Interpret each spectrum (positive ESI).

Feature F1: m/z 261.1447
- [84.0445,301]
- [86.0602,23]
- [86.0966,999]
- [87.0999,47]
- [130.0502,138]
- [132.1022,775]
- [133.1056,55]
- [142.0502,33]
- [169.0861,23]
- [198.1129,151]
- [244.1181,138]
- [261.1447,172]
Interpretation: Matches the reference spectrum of gamma-Glutamylleucine. Formula C11H20N2O5, ion [M+H]+, structure CC(C)CC(N=C(O)CCC(N)C(=O)O)C(=O)O. A positional isomer or stereoisomer could give the same spectrum. Belongs to Carboxylic acids and derivatives. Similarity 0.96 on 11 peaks. Eluted at 74 s.
Assigned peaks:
- 84.0445 = C4H6NO+
- 86.0602 = C4H8NO+
- 86.0966 = C5H12N+
- 130.0502 = C5H8NO3+
- 132.1022 = C6H14NO2+
- 142.0502 = C6H8NO3+
- 169.0861 = C9H13O3+
- 198.1129 = C10H16NO3+
- 244.1181 = C11H18NO5+
- 261.1447 = precursor

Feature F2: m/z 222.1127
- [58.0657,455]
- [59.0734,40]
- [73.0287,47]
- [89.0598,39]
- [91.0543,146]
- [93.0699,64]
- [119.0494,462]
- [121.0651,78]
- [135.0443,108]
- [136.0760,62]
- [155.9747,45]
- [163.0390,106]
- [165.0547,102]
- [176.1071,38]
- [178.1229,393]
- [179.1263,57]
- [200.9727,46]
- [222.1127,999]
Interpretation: Ion formula C12H16NO3+; adduct and structure open. Confidence 1.00. Eluted at 80 s.
Assigned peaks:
- 58.0657 = C3H8N+
- 73.0287 = C3H5O2+
- 91.0543 = C7H7+
- 93.0699 = C7H9+
- 119.0494 = C8H7O+
- 121.0651 = C8H9O+
- 135.0443 = C8H7O2+
- 136.0760 = C8H10NO+
- 163.0390 = C9H7O3+
- 165.0547 = C9H9O3+
- 176.1071 = C11H14NO+
- 178.1229 = C11H16NO+
- 222.1127 = precursor

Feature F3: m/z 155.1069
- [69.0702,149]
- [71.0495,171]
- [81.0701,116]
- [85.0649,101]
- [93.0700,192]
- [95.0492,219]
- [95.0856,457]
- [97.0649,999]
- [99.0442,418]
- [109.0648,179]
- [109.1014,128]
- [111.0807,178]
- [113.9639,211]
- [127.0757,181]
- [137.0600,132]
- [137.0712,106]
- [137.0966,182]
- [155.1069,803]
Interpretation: Ion formula C9H15O2+; adduct and structure open. Confidence 1.00. Eluted at 84 s.
Assigned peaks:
- 69.0702 = C5H9+
- 71.0495 = C4H7O+
- 81.0701 = C6H9+
- 85.0649 = C5H9O+
- 93.0700 = C7H9+
- 95.0492 = C6H7O+
- 95.0856 = C7H11+
- 97.0649 = C6H9O+
- 99.0442 = C5H7O2+
- 109.0648 = C7H9O+
- 109.1014 = C8H13+
- 111.0807 = C7H11O+
- 127.0757 = C7H11O2+
- 137.0966 = C9H13O+
- 155.1069 = precursor

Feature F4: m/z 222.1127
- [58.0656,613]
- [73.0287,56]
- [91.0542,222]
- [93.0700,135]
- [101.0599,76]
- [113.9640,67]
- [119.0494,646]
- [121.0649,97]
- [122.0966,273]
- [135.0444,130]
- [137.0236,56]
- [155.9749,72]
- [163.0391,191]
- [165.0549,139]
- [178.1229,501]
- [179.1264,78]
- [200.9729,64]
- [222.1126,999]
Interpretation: Ion formula C12H16NO3+; adduct and structure open. Confidence 1.00. Eluted at 90 s.
Assigned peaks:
- 58.0656 = C3H8N+
- 73.0287 = C3H5O2+
- 91.0542 = C7H7+
- 93.0700 = C7H9+
- 101.0599 = C5H9O2+
- 119.0494 = C8H7O+
- 121.0649 = C8H9O+
- 122.0966 = C8H12N+
- 135.0444 = C8H7O2+
- 137.0236 = C7H5O3+
- 163.0391 = C9H7O3+
- 165.0549 = C9H9O3+
- 178.1229 = C11H16NO+
- 222.1126 = precursor

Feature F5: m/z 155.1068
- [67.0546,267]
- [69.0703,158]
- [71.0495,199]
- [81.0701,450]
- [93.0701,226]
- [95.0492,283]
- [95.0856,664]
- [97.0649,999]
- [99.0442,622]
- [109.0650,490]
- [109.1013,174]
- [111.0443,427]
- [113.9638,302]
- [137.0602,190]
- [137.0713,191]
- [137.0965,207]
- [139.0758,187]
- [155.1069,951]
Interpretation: Ion formula C9H15O2+; adduct and structure open. Confidence 1.00. Eluted at 97 s.
Assigned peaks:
- 67.0546 = C5H7+
- 69.0703 = C5H9+
- 71.0495 = C4H7O+
- 81.0701 = C6H9+
- 93.0701 = C7H9+
- 95.0492 = C6H7O+
- 95.0856 = C7H11+
- 97.0649 = C6H9O+
- 99.0442 = C5H7O2+
- 109.0650 = C7H9O+
- 109.1013 = C8H13+
- 111.0443 = C6H7O2+
- 137.0965 = C9H13O+
- 139.0758 = C8H11O2+
- 155.1069 = precursor

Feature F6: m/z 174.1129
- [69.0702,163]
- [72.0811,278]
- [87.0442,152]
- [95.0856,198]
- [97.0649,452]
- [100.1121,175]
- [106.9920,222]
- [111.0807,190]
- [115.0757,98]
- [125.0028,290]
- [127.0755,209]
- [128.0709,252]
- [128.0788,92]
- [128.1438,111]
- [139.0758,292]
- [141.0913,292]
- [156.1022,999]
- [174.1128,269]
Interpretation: Ion formula C8H16NO3+; adduct and structure open. Confidence 0.99. Eluted at 100 s.
Assigned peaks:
- 69.0702 = C5H9+
- 72.0811 = C4H10N+
- 87.0442 = C4H7O2+
- 95.0856 = C7H11+
- 97.0649 = C6H9O+
- 100.1121 = C6H14N+
- 111.0807 = C7H11O+
- 115.0757 = C6H11O2+
- 127.0755 = C7H11O2+
- 128.0709 = C6H10NO2+
- 139.0758 = C8H11O2+
- 156.1022 = C8H14NO2+
- 174.1128 = precursor

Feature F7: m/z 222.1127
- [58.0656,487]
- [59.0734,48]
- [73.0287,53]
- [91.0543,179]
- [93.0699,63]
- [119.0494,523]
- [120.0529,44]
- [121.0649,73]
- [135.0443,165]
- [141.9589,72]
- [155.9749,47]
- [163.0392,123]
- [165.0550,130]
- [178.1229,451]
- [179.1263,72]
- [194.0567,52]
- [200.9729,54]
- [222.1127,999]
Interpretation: Ion formula C12H16NO3+; adduct and structure open. Confidence 1.00. Eluted at 101 s.
Assigned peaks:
- 58.0656 = C3H8N+
- 73.0287 = C3H5O2+
- 91.0543 = C7H7+
- 93.0699 = C7H9+
- 119.0494 = C8H7O+
- 121.0649 = C8H9O+
- 135.0443 = C8H7O2+
- 163.0392 = C9H7O3+
- 165.0550 = C9H9O3+
- 178.1229 = C11H16NO+
- 222.1127 = precursor

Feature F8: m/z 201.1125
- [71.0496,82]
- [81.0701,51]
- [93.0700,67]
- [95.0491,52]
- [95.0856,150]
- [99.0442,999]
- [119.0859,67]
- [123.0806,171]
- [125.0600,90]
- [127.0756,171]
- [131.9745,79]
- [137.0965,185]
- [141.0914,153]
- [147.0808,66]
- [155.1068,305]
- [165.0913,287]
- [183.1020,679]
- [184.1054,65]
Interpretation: Ion formula C10H17O4+; adduct and structure open. Confidence 1.00. Eluted at 101 s.
Assigned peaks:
- 71.0496 = C4H7O+
- 81.0701 = C6H9+
- 93.0700 = C7H9+
- 95.0491 = C6H7O+
- 95.0856 = C7H11+
- 99.0442 = C5H7O2+
- 119.0859 = C9H11+
- 123.0806 = C8H11O+
- 125.0600 = C7H9O2+
- 127.0756 = C7H11O2+
- 137.0965 = C9H13O+
- 141.0914 = C8H13O2+
- 147.0808 = C10H11O+
- 155.1068 = C9H15O2+
- 165.0913 = C10H13O2+
- 183.1020 = C10H15O3+

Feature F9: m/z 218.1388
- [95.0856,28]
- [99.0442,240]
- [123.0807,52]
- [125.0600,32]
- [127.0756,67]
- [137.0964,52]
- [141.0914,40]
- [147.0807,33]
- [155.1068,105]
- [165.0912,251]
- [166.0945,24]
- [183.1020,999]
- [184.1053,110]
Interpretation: Likely formula C10H16O4 ([M+NH4]+, ion C10H20NO4+). Confidence 0.99. Eluted at 102 s.
Ranked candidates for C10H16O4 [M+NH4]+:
- 6,9-dioxo-decanoic acid, CC(=O)CCC(=O)CCCCC(=O)O 0.18
- not listed 0.82
Assigned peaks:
- 99.0442 = C5H7O2+
- 123.0807 = C8H11O+
- 127.0756 = C7H11O2+
- 137.0964 = C9H13O+
- 141.0914 = C8H13O2+
- 155.1068 = C9H15O2+
- 165.0912 = C10H13O2+
- 183.1020 = C10H15O3+

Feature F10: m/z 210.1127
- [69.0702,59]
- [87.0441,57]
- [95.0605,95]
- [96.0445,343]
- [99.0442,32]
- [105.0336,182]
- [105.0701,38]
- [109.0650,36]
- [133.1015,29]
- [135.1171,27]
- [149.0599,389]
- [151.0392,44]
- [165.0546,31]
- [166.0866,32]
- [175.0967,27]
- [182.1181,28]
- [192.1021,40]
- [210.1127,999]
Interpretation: Ion formula C11H16NO3+; adduct and structure open. Confidence 0.98. Eluted at 104 s.
Assigned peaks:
- 69.0702 = C5H9+
- 87.0441 = C4H7O2+
- 96.0445 = C5H6NO+
- 99.0442 = C5H7O2+
- 105.0336 = C7H5O+
- 105.0701 = C8H9+
- 109.0650 = C7H9O+
- 133.1015 = C10H13+
- 135.1171 = C10H15+
- 149.0599 = C9H9O2+
- 151.0392 = C8H7O3+
- 165.0546 = C9H9O3+
- 166.0866 = C9H12NO2+
- 182.1181 = C10H16NO2+
- 192.1021 = C11H14NO2+
- 210.1127 = precursor

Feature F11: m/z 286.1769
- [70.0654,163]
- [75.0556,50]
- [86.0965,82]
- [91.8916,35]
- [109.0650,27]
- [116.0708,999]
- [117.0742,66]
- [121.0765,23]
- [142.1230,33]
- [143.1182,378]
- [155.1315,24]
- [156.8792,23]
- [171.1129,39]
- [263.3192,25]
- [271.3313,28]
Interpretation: Likely formula C13H23N3O4 ([M+H]+, ion C13H24N3O4+). Class: Carboxylic acids and derivatives. Confidence 0.97. Eluted at 108 s.
Ranked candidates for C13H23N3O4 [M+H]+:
- Ala-Val-Pro, CC(N)C(=O)NC(C(=O)N1CCCC1C(=O)O)C(C)C 0.51
- Val-Ala-Pro, CC(NC(=O)C(N)C(C)C)C(=O)N1CCCC1C(=O)O 0.04
- CC(C)CC(N)C(=O)NCC(=O)N1CCCC1C(=O)O 0.04
- not listed 0.41
Assigned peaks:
- 70.0654 = C4H8N+
- 75.0556 = C2H7N2O+
- 86.0965 = C5H12N+
- 116.0708 = C5H10NO2+
- 143.1182 = C7H15N2O+

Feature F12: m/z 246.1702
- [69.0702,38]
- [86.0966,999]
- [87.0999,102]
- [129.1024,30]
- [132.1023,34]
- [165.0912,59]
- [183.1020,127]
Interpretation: Ion formula C12H24NO4+; adduct and structure open. Class: Carboxylic acids and derivatives. Confidence 1.00. Eluted at 111 s.
Assigned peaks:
- 86.0966 = C5H12N+
- 165.0912 = C10H13O2+
- 183.1020 = C10H15O3+

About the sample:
Source: Homo sapiens
Instrument: Q Exactive
Study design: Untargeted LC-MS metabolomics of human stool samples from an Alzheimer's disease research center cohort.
Run details: material: stool
Data set: U19 Stanford ADRC Samples
Keywords: metabolomics, stool samples
